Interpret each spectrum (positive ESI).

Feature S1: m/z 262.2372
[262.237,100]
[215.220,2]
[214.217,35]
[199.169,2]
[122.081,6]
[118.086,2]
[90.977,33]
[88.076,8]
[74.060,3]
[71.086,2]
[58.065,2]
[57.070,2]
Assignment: Composition C14H32NO3+; not identified further. Class: Organonitrogen compounds. It comes off at 4.4 min.
Ranked candidates for C14H32NO3 [M]+: 0.15 CCCCCCCCCC[N+](O)(CCO)CCO (in silico); 0.85 none of these
Annotated peaks: 262.237 precursor; 214.217 C13H28NO+ (CH4O2 lost); 199.169 C12H23O2+ (C2H9NO lost); 122.081 C4H12NO3+; 118.086 C5H12NO2+; 88.076 C4H10NO+; 74.060 C3H8NO+; 71.086 C5H11+; 58.065 C3H8N+; 57.070 C4H9+

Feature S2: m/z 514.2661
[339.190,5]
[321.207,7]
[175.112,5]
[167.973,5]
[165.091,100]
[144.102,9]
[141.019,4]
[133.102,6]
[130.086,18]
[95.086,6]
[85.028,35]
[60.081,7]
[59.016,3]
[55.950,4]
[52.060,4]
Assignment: C25H40NO10+; most likely C25H36O10 as [M+NH4]+. No structure assigned. Class: Organooxygen compounds. It comes off at 4.4 min.
Ranked candidates for C25H36O10 [M+NH4]+: 0.32 alpha-CMBHC glucuronide, Cc1c(C)c2c(c(C)c1OC1OC(C(=O)O)C(O)C(O)C1O)CCC(C)(CCCC(C)C(=O)O)O2; 0.04 Cc1c(C)c2c(c(C)c1O)CCC(C)(CCCC(C)C(=O)OC1OC(C(=O)O)C(O)C(O)C1O)O2 (in silico); 0.64 none of these
Annotated peaks: 321.207 C19H29O4+; 175.112 C12H15O+; 165.091 C10H13O2+; 141.019 C6H5O4+; 133.102 C10H13+; 95.086 C7H11+; 85.028 C4H5O2+

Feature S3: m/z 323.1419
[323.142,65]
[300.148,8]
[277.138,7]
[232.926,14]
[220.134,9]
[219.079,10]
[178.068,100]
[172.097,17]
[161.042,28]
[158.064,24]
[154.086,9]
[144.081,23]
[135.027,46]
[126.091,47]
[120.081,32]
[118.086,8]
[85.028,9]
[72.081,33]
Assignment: Best ion formula, uncertain: C16H23N2O3S+. It comes off at 4.3 min.
Annotated peaks: 323.142 precursor; 220.134 C13H18NO2+; 219.079 C8H15N2O3S+; 178.068 C10H12NS+; 172.097 C8H14NO3+; 161.042 C10H9S+; 158.064 C7H12NOS+; 154.086 C8H12NO2+; 144.081 C10H10N+; 135.027 C8H7S+; 126.091 C7H12NO+; 120.081 C8H10N+; 118.086 C5H12NO2+; 85.028 C4H5O2+; 72.081 C4H10N+

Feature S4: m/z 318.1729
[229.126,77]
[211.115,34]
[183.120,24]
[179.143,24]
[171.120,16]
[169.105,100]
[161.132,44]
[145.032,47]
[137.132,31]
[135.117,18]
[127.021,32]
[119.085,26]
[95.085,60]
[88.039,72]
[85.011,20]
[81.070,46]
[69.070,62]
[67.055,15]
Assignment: C15H28NO4S+; most likely C15H27NO4S as [M+H]+. No structure assigned. Class: Carboxylic acids and derivatives. It comes off at 4.2 min.
Ranked candidates for C15H27NO4S [M+H]+: 0.05 CCCCCCC=CCC(CC(=O)O)SCC(N)C(=O)O (in silico); 0.05 CCCCCCCC1CC(SCC(N)C(=O)O)CC(=O)O1 (in silico); 0.90 none of these
Annotated peaks: 229.126 C12H21O2S+ (C3H7NO2 lost); 211.115 C12H19OS+; 183.120 C11H19S+; 179.143 C12H19O+; 171.120 C10H19S+; 169.105 C10H17S+; 161.132 C12H17+; 145.032 C6H9O2S+; 137.132 C10H17+; 135.117 C10H15+; 127.021 C6H7OS+; 119.085 C9H11+; 95.085 C7H11+; 88.039 C3H6NO2+; 85.011 C4H5S+; 81.070 C6H9+; 69.070 C5H9+; 67.055 C5H7+

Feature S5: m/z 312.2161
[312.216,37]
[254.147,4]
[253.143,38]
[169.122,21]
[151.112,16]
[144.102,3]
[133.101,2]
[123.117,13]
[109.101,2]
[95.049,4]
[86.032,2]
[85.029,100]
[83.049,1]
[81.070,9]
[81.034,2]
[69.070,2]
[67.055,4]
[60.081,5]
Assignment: CAR 10:2, C17H29NO4, [M+H]+; acylcarnitine by its class-specific fragments. Double-bond position and branching are not determined. It comes off at 4.3 min.
Annotated peaks: 312.216 precursor; 253.143 C14H21O4+ (C3H9N lost); 169.122 C10H17O2+; 151.112 C10H15O+; 123.117 C9H15+; 95.049 C6H7O+; 85.029 C4H5O2+; 81.070 C6H9+; 60.081 C3H10N+

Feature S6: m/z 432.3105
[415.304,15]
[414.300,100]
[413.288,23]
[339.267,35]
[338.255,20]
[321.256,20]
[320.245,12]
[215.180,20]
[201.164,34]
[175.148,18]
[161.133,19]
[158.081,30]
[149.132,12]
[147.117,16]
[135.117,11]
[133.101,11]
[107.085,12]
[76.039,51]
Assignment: [M+H-H2O]+, C26H43NO5, CC(CCC(=O)NCC(=O)O)C1CCC2C3C(O)CC4CC(O)CCC4(C)C3CCC12C, Glycoursodeoxycholic acid [level 2] A positional isomer or stereoisomer could give the same spectrum. Belongs to Steroids and steroid derivatives. It comes off at 4.5 min.
Annotated peaks: 414.300 C26H40NO3+ (H2O lost); 339.267 C24H35O+ (C2H7NO3 lost); 215.180 C16H23+; 201.164 C15H21+; 175.148 C13H19+; 161.133 C12H17+; 158.081 C7H12NO3+; 149.132 C11H17+; 147.117 C11H15+; 135.117 C10H15+; 133.101 C10H13+; 107.085 C8H11+; 76.039 C2H6NO2+

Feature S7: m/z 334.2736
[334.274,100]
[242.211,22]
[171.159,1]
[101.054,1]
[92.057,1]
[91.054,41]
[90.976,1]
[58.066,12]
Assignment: C21H36NO2+; most likely C21H36NO2 as [M]+. No structure assigned. It comes off at 4.4 min.
Ranked candidates for C21H36NO2 [M]+: 0.20 C[N+](C)(CCCCCCCCCCCC(=O)O)Cc1ccccc1 (in silico); 0.80 none of these
Annotated peaks: 334.274 precursor; 242.211 C14H28NO2+ (C7H8 lost); 91.054 C7H7+; 58.066 C3H8N+

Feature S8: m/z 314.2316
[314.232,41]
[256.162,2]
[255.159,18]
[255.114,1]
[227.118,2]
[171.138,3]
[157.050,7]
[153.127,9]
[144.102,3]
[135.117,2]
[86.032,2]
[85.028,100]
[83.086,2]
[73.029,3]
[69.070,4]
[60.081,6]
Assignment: C17H32NO4, seen as [M]+: CAR 10:1. Belongs to acylcarnitine. It comes off at 4.2 min.
Annotated peaks: 314.232 precursor; 255.159 C14H23O4+ (C3H9N lost); 153.127 C10H17O+; 135.117 C10H15+; 85.028 C4H5O2+; 60.081 C3H10N+

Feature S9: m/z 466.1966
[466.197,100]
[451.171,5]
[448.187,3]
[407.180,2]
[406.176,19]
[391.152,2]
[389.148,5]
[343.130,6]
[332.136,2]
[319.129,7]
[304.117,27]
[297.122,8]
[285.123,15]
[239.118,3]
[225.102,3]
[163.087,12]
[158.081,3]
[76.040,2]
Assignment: C25H28N3O6+; most likely C25H27N3O6 as [M+H]+. No structure assigned. It comes off at 4.4 min.
Ranked candidates for C25H27N3O6 [M+H]+: 0.29 Uroerythrin, C=CC1=C(C)C(=O)N=C1C=c1[nH]c(=Cc2[nH]c(O)c(C)c2CCC(=O)O)c(CCC(=O)O)c1C; 0.25 C=CC1=C(C)C(=Cc2[nH]c(C=C3NC(=O)C(C)=C3CCC(=O)O)c(CCC(=O)O)c2C)NC1=O; 0.46 none of these
Annotated peaks: 466.197 precursor; 448.187 C25H26N3O5+ (H2O lost); 406.176 C23H24N3O4+ (C2H4O2 lost); 389.148 C23H21N2O4+ (C2H7NO2 lost); 343.130 C18H19N2O5+; 319.129 C16H19N2O5+; 304.117 C16H18NO5+; 285.123 C16H17N2O3+; 239.118 C15H15N2O+; 225.102 C14H13N2O+; 163.087 C9H11N2O+; 158.081 C7H12NO3+; 76.040 C2H6NO2+

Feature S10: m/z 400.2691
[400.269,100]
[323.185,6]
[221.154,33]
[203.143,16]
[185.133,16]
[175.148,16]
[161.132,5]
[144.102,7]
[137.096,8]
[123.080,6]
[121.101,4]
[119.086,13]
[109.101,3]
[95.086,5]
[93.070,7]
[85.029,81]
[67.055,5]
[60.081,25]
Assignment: [M+H]+ of CAR 14:2;O2, C21H37NO6 (rule-based lipid annotation). Only the carbons, unsaturation and extra oxygens of the chain are known. It comes off at 4.2 min.
Annotated peaks: 400.269 precursor; 323.185 C18H27O5+ (C3H11NO lost); 221.154 C14H21O2+; 203.143 C14H19O+; 185.133 C14H17+; 175.148 C13H19+; 161.132 C12H17+; 144.102 C7H14NO2+; 137.096 C9H13O+; 123.080 C8H11O+; 121.101 C9H13+; 119.086 C9H11+; 109.101 C8H13+; 95.086 C7H11+; 93.070 C7H9+; 85.029 C4H5O2+; 67.055 C5H7+; 60.081 C3H10N+

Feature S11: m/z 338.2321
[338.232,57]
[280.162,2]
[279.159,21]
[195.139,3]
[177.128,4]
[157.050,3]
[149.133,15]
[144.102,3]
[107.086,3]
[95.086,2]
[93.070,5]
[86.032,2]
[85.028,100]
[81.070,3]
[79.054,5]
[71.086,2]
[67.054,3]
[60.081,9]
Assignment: acylcarnitine; CAR 12:3; C19H31NO4; [M+H]+. Double-bond position and branching are not determined. It comes off at 4.2 min.
Annotated peaks: 338.232 precursor; 279.159 C16H23O4+ (C3H9N lost); 177.128 C12H17O+; 149.133 C11H17+; 93.070 C7H9+; 85.028 C4H5O2+; 79.054 C6H7+; 60.081 C3H10N+

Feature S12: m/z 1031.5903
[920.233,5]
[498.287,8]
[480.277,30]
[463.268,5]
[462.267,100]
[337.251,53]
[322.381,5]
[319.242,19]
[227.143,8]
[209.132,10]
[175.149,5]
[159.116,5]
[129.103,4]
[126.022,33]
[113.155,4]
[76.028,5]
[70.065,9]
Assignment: Composition C52H91N2O14S2+; not identified further. Class: Steroids and steroid derivatives. It comes off at 4.2 min.
Ranked candidates for C26H45NO7S [2M+H]+: 0.30 Taurocholic acid, CC(CCC(=O)NCCS(=O)(=O)O)C1CCC2C3C(O)CC4CC(O)CCC4(C)C3CC(O)C12C; 0.70 none of these
Annotated peaks: 462.267 C26H40NO4S+; 337.251 C16H37N2O3S+; 227.143 C16H19O+; 175.149 C13H19+; 159.116 C12H15+; 129.103 C6H13N2O+; 126.022 C2H8NO3S+; 70.065 C4H8N+

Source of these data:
Organism: Homo sapiens
MS platform: Q Exactive
Preparation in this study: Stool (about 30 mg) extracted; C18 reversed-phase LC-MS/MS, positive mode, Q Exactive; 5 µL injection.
This injection: clinical group: inflammatory bowel disease; material: feces; method: C18 reversed-phase, positive mode, Q Exactive
Data set: SEED - Hyperbaric
